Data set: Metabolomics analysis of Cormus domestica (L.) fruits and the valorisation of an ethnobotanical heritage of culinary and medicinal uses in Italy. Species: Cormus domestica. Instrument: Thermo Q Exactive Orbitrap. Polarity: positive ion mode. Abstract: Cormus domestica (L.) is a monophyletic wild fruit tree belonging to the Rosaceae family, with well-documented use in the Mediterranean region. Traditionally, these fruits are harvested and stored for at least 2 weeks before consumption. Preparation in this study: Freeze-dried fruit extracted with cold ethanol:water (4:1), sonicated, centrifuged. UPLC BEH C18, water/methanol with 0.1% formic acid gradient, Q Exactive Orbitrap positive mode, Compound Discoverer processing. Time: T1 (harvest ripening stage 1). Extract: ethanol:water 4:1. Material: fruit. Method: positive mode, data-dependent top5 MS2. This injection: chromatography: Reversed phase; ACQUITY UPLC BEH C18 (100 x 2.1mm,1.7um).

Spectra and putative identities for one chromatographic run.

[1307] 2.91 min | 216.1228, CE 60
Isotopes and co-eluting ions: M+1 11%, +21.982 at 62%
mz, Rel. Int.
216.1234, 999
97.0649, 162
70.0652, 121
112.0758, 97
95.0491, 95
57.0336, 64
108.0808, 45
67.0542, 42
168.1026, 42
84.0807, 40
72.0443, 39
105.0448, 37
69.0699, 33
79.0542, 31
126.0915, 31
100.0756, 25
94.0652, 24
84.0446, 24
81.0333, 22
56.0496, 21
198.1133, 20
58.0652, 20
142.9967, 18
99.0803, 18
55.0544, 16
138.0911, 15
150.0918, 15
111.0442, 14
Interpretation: C10H18NO4+; most likely C10H17NO4 as [M+H]+. No structure assigned.
Annotated peaks: 55.0544 = C4H7+ | 56.0496 = C3H6N+ | 57.0336 = C3H5O+ | 58.0652 = C3H8N+ | 67.0542 = C5H7+ | 69.0699 = C5H9+ | 70.0652 = C4H8N+ | 72.0443 = C3H6NO+ | 79.0542 = C6H7+ | 81.0333 = C5H5O+ | 84.0446 = C4H6NO+ | 84.0807 = C5H10N+ | 94.0652 = C6H8N+ | 95.0491 = C6H7O+ | 97.0649 = C6H9O+ | 99.0803 = C6H11O+ | 100.0756 = C5H10NO+ | 108.0808 = C7H10N+ | 111.0442 = C6H7O2+ | 112.0758 = C6H10NO+ | 126.0915 = C7H12NO+ | 138.0911 = C8H12NO+ | 150.0918 = C9H12NO+ | 168.1026 = C9H14NO2+ | 198.1133 = C10H16NO3+ | 216.1234 = precursor

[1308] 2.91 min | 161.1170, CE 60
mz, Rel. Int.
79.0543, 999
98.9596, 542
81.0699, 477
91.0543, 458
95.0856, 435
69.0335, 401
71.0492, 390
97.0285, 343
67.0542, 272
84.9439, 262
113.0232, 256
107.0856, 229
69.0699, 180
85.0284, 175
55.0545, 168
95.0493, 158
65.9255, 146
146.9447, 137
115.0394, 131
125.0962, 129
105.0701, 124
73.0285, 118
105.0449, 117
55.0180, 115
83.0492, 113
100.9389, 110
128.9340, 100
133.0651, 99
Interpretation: The ion is C8H17O3+.
Annotated peaks: 55.0180 = C3H3O+ | 55.0545 = C4H7+ | 67.0542 = C5H7+ | 69.0335 = C4H5O+ | 69.0699 = C5H9+ | 71.0492 = C4H7O+ | 73.0285 = C3H5O2+ | 79.0543 = C6H7+ | 81.0699 = C6H9+ | 83.0492 = C5H7O+ | 85.0284 = C4H5O2+ | 91.0543 = C7H7+ | 95.0493 = C6H7O+ | 95.0856 = C7H11+ | 107.0856 = C8H11+ | 125.0962 = C8H13O+

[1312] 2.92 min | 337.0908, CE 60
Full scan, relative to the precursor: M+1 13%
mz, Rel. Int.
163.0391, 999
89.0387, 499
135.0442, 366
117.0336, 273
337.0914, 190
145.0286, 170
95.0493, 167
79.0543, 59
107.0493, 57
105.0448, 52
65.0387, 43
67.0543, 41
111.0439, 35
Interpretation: C16H17O8+; most likely C16H16O8 as [M+H]+. No structure assigned. Class: Cinnamic acids and derivatives.
Possible structures for C16H16O8 [M+H]+ (probability): Dactylifric acid, O=C(C=Cc1ccc(O)c(O)c1)OC1C=C(C(=O)O)CC(O)C1O: 0.14 | 3-Caffeoylquinic acid lactone, O=C(C=Cc1ccc(O)c(O)c1)OC1CC2(O)CC(OC2=O)C1O: 0.09 | 4-o-caffeoylshikimic acid, O=C(C=Cc1ccc(O)c(O)c1)OC1C(O)C=C(C(=O)O)CC1O: 0.07 | O=C(C=Cc1ccc(O)c(O)c1)OC12CC(O)C(O)C(C1)OC2=O: 0.05 | other: 0.65
Annotated peaks: 65.0387 = C5H5+ | 67.0543 = C5H7+ | 79.0543 = C6H7+ | 89.0387 = C7H5+ | 95.0493 = C6H7O+ | 107.0493 = C7H7O+ | 117.0336 = C8H5O+ | 135.0442 = C8H7O2+ | 145.0286 = C9H5O2+ | 163.0391 = C9H7O3+ | 337.0914 = precursor

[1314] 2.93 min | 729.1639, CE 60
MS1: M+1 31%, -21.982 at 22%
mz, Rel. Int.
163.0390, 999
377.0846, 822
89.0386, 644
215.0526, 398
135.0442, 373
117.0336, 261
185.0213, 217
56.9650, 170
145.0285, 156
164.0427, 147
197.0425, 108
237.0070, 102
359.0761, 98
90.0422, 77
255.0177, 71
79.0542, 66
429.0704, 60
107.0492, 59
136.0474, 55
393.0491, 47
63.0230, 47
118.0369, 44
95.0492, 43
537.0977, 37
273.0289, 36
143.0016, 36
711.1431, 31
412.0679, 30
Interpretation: C32H34NaO18+; most likely C32H34O18 as [M+Na]+. No structure assigned. Class: Organooxygen compounds.
Annotated peaks: 63.0230 = C5H3+ | 79.0542 = C6H7+ | 89.0386 = C7H5+ | 95.0492 = C6H7O+ | 107.0492 = C7H7O+ | 117.0336 = C8H5O+ | 135.0442 = C8H7O2+ | 145.0285 = C9H5O2+ | 163.0390 = C9H7O3+ | 185.0213 = C9H6NaO3+ | 197.0425 = C7H10NaO5+ | 215.0526 = C7H12NaO6+ | 359.0761 = C18H15O8+ | 377.0846 = C16H18NaO9+ | 393.0491 = C8H18NaO16+

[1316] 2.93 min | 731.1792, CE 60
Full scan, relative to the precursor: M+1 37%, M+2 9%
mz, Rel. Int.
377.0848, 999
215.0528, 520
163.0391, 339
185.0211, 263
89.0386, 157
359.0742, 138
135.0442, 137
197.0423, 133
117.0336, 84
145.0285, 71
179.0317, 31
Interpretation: The ion is C32H36NaO18+. Class: Organooxygen compounds.
Annotated peaks: 89.0386 = C7H5+ | 117.0336 = C8H5O+ | 135.0442 = C8H7O2+ | 145.0285 = C9H5O2+ | 163.0391 = C9H7O3+ | 185.0211 = C9H6NaO3+ | 197.0423 = C7H10NaO5+ | 215.0528 = C7H12NaO6+ | 359.0742 = C16H16NaO8+ | 377.0848 = C16H18NaO9+

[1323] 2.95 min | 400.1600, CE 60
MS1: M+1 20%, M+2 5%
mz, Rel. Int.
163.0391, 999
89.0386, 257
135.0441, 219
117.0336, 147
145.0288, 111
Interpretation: C18H26NO9+; most likely C18H22O9 as [M+NH4]+. No structure assigned. Class: Cinnamic acids and derivatives.
Possible structures for C18H22O9 [M+NH4]+ (probability): Ethyl chlorogenate, CCOC(=O)C1(O)CC(O)C(O)C(OC(=O)C=Cc2ccc(O)c(O)c2)C1: 0.17 | CC1(C)OCC(C(CC(O)C(=O)O)OC(=O)C=Cc2ccc(O)c(O)c2)O1: 0.04 | CCOC(=O)OC1(OC(=O)C=Cc2ccc(O)c(O)c2)CCC(O)(O)CC1: 0.04 | Ethyl 4-O-caffeoylquinate, CCOC(=O)C1(O)CC(O)C(OC(=O)C=Cc2ccc(O)c(O)c2)C(O)C1: 0.03 | other: 0.72
Annotated peaks: 89.0386 = C7H5+ | 117.0336 = C8H5O+ | 135.0441 = C8H7O2+ | 145.0288 = C9H5O2+ | 163.0391 = C9H7O3+

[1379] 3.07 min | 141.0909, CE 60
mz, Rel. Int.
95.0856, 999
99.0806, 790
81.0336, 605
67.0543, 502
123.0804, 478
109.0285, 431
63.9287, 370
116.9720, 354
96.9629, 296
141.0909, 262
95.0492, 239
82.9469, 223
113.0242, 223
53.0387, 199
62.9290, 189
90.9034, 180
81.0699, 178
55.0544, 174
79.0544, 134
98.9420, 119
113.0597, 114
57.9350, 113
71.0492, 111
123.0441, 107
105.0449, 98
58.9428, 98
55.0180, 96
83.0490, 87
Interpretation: C8H13O2+; most likely C8H12O2 as [M+H]+. No structure assigned.
Annotated peaks: 53.0387 = C4H5+ | 55.0180 = C3H3O+ | 55.0544 = C4H7+ | 67.0543 = C5H7+ | 71.0492 = C4H7O+ | 79.0544 = C6H7+ | 81.0336 = C5H5O+ | 81.0699 = C6H9+ | 83.0490 = C5H7O+ | 95.0492 = C6H7O+ | 95.0856 = C7H11+ | 99.0806 = C6H11O+ | 113.0597 = C6H9O2+ | 123.0804 = C8H11O+ | 141.0909 = precursor

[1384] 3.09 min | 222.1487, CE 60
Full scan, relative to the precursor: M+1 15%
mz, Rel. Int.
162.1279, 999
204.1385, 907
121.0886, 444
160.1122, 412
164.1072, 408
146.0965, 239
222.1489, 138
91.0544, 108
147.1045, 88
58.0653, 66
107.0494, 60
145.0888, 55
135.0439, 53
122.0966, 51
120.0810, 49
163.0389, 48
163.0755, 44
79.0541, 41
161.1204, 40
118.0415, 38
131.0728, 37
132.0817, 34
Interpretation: The ion is C13H20NO2+. Class: Pyridines and derivatives.
Annotated peaks: 58.0653 = C3H8N+ | 79.0541 = C6H7+ | 91.0544 = C7H7+ | 107.0494 = C7H7O+ | 120.0810 = C8H10N+ | 121.0886 = C8H11N+• | 122.0966 = C8H12N+ | 135.0439 = C8H7O2+ | 146.0965 = C10H12N+ | 160.1122 = C11H14N+ | 162.1279 = C11H16N+ | 163.0755 = C10H11O2+ | 164.1072 = C10H14NO+ | 204.1385 = C13H18NO+ | 222.1489 = precursor

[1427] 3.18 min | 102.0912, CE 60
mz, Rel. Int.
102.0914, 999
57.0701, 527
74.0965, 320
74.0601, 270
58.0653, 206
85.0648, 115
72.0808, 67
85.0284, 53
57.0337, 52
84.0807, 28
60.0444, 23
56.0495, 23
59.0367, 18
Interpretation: The ion is C5H12NO+. Class: Fatty Acyls.
Annotated peaks: 56.0495 = C3H6N+ | 57.0337 = C3H5O+ | 57.0701 = C4H9+ | 58.0653 = C3H8N+ | 60.0444 = C2H6NO+ | 72.0808 = C4H10N+ | 74.0601 = C3H8NO+ | 74.0965 = C4H12N+ | 84.0807 = C5H10N+ | 85.0648 = C5H9O+ | 102.0914 = precursor

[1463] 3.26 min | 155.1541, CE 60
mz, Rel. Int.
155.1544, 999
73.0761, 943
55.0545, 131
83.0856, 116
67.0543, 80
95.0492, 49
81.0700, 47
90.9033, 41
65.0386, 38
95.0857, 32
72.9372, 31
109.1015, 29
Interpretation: The ion is C9H19N2+. Class: Organonitrogen compounds.
Annotated peaks: 55.0545 = C4H7+ | 65.0386 = C5H5+ | 67.0543 = C5H7+ | 73.0761 = C3H9N2+ | 81.0700 = C6H9+ | 83.0856 = C6H11+ | 155.1544 = precursor

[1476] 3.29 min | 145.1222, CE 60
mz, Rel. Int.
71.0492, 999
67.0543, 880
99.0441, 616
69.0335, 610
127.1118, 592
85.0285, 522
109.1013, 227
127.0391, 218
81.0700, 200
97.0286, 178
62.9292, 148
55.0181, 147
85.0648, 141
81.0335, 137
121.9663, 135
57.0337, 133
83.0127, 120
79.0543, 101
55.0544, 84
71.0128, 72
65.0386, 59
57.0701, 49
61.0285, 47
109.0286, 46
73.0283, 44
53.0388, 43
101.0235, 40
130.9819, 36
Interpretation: C8H17O2+; most likely C8H16O2 as [M+H]+. No structure assigned.
Annotated peaks: 53.0388 = C4H5+ | 55.0181 = C3H3O+ | 55.0544 = C4H7+ | 57.0337 = C3H5O+ | 57.0701 = C4H9+ | 61.0285 = C2H5O2+ | 65.0386 = C5H5+ | 67.0543 = C5H7+ | 69.0335 = C4H5O+ | 71.0492 = C4H7O+ | 73.0283 = C3H5O2+ | 79.0543 = C6H7+ | 81.0700 = C6H9+ | 85.0648 = C5H9O+ | 109.1013 = C8H13+ | 127.1118 = C8H15O+

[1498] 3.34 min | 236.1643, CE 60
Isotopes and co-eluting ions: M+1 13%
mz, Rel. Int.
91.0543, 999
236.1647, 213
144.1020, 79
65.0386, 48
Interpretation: C14H22NO2+; most likely C14H22NO2 as [M]+. No structure assigned.
Possible structures for C14H22NO2 [M]+ (probability): C[N+](C)(CCCCC(=O)O)Cc1ccccc1 (in silico): 0.17 | other: 0.83
Annotated peaks: 65.0386 = C5H5+ | 91.0543 = C7H7+ | 144.1020 = C7H14NO2+ | 236.1647 = precursor

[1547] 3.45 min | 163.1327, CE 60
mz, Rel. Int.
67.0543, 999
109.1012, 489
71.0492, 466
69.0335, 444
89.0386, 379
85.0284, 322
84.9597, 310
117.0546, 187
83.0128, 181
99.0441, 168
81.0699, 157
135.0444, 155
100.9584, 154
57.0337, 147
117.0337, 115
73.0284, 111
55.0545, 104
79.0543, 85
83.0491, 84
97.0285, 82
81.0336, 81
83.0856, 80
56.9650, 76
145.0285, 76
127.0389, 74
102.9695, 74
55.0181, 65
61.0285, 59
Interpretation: C8H19O3+; most likely C8H18O3 as [M+H]+. No structure assigned.
Annotated peaks: 55.0181 = C3H3O+ | 55.0545 = C4H7+ | 57.0337 = C3H5O+ | 61.0285 = C2H5O2+ | 67.0543 = C5H7+ | 69.0335 = C4H5O+ | 71.0492 = C4H7O+ | 73.0284 = C3H5O2+ | 79.0543 = C6H7+ | 81.0699 = C6H9+ | 83.0491 = C5H7O+ | 83.0856 = C6H11+ | 109.1012 = C8H13+

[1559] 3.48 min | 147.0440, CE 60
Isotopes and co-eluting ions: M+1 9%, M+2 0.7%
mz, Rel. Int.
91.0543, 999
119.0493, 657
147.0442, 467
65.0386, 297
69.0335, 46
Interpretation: The ion is C9H7O2+. May be an in-source fragment.
Annotated peaks: 65.0386 = C5H5+ | 91.0543 = C7H7+ | 119.0493 = C8H7O+ | 147.0442 = precursor

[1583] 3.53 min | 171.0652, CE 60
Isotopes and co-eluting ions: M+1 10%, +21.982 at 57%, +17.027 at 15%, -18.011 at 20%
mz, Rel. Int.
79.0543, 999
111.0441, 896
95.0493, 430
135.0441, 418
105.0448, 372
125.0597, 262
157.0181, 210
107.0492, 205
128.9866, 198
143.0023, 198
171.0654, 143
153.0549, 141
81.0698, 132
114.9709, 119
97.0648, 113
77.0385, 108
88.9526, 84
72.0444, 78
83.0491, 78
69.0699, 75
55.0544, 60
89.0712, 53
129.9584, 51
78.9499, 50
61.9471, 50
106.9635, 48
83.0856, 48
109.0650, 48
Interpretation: C8H11O4+; most likely C8H10O4 as [M+H]+. No structure assigned.
Annotated peaks: 55.0544 = C4H7+ | 69.0699 = C5H9+ | 77.0385 = C6H5+ | 79.0543 = C6H7+ | 81.0698 = C6H9+ | 83.0491 = C5H7O+ | 83.0856 = C6H11+ | 95.0493 = C6H7O+ | 97.0648 = C6H9O+ | 107.0492 = C7H7O+ | 109.0650 = C7H9O+ | 111.0441 = C6H7O2+ | 125.0597 = C7H9O2+ | 135.0441 = C8H7O2+ | 153.0549 = C8H9O3+ | 171.0654 = precursor

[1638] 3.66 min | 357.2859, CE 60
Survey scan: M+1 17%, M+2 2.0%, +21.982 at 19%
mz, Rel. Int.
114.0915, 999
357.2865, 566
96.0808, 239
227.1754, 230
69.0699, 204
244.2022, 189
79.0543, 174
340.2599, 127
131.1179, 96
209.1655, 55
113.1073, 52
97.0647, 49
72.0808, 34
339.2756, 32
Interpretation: C18H37N4O3+; most likely C18H36N4O3 as [M+H]+. No structure assigned.
Possible structures for C18H36N4O3 [M+H]+ (probability): NCCCCCC(=O)NCCCCCC(=O)NCCCCCC(N)=O (in silico): 0.21 | other: 0.79
Annotated peaks: 69.0699 = C5H9+ | 79.0543 = C6H7+ | 96.0808 = C6H10N+ | 97.0647 = C6H9O+ | 113.1073 = C6H13N2+ | 114.0915 = C6H12NO+ | 131.1179 = C6H15N2O+ | 209.1655 = C12H21N2O+ | 227.1754 = C12H23N2O2+ | 244.2022 = C12H26N3O2+ | 340.2599 = C18H34N3O3+ | 357.2865 = precursor

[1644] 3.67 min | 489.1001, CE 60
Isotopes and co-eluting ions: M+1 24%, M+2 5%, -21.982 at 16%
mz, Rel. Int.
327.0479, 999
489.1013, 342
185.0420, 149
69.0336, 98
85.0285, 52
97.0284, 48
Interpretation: C21H22NaO12+; most likely C21H22O12 as [M+Na]+. No structure assigned.
Annotated peaks: 69.0336 = C4H5O+ | 85.0285 = C4H5O2+ | 97.0284 = C5H5O2+ | 185.0420 = C6H10NaO5+ | 327.0479 = C15H12NaO7+ | 489.1013 = precursor

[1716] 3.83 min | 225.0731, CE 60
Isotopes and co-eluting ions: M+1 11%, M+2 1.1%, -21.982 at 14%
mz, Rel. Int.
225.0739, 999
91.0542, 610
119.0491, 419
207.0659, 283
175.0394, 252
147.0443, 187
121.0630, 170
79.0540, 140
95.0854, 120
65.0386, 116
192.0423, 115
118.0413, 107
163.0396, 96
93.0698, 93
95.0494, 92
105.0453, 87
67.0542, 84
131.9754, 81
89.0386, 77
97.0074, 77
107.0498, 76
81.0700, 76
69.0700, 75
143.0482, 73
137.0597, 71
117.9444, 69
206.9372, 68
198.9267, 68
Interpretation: The ion is C9H14NaO5+. This ion alone may not settle the call.
Annotated peaks: 65.0386 = C5H5+ | 67.0542 = C5H7+ | 69.0700 = C5H9+ | 79.0540 = C6H7+ | 81.0700 = C6H9+ | 89.0386 = C7H5+ | 91.0542 = C7H7+ | 93.0698 = C7H9+ | 95.0494 = C6H7O+ | 95.0854 = C7H11+ | 107.0498 = C7H7O+ | 118.0413 = C8H6O+• | 119.0491 = C8H7O+ | 121.0630 = C6H10NaO+ | 137.0597 = C8H9O2+ | 147.0443 = C9H7O2+ | 225.0739 = precursor

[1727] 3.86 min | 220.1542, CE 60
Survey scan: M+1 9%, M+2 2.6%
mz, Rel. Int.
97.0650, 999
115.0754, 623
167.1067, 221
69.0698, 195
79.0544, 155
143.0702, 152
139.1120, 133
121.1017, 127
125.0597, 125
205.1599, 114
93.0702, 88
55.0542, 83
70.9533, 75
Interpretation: The ion is C10H22NO4+.
Annotated peaks: 55.0542 = C4H7+ | 69.0698 = C5H9+ | 79.0544 = C6H7+ | 93.0702 = C7H9+ | 97.0650 = C6H9O+ | 115.0754 = C6H11O2+ | 121.1017 = C9H13+ | 125.0597 = C7H9O2+ | 139.1120 = C9H15O+ | 143.0702 = C7H11O3+ | 167.1067 = C10H15O2+

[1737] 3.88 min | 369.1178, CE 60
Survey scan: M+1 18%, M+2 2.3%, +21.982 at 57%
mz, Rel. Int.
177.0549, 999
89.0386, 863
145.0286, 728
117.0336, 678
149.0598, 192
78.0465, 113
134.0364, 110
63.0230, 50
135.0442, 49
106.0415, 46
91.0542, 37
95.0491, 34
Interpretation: 3-O-Feruloylquinic acid, C17H20O9, [M+H]+, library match (level 2). SMILES Oc1ccc(C=CC(=O)OC2CC(O)(C(=O)O)CC(O)C2O)cc1OC The isomer 4-Feruloylquinic acid (COc1cc(C=CC(=O)OC2C(O)CC(O)(C(=O)O)CC2O)ccc1O) fits about as well. (Organooxygen compounds).
Annotated peaks: 89.0386 = C7H5+ | 91.0542 = C7H7+ | 117.0336 = C8H5O+ | 134.0364 = C8H6O2+• | 135.0442 = C8H7O2+ | 145.0286 = C9H5O2+ | 149.0598 = C9H9O2+ | 177.0549 = C10H9O3+
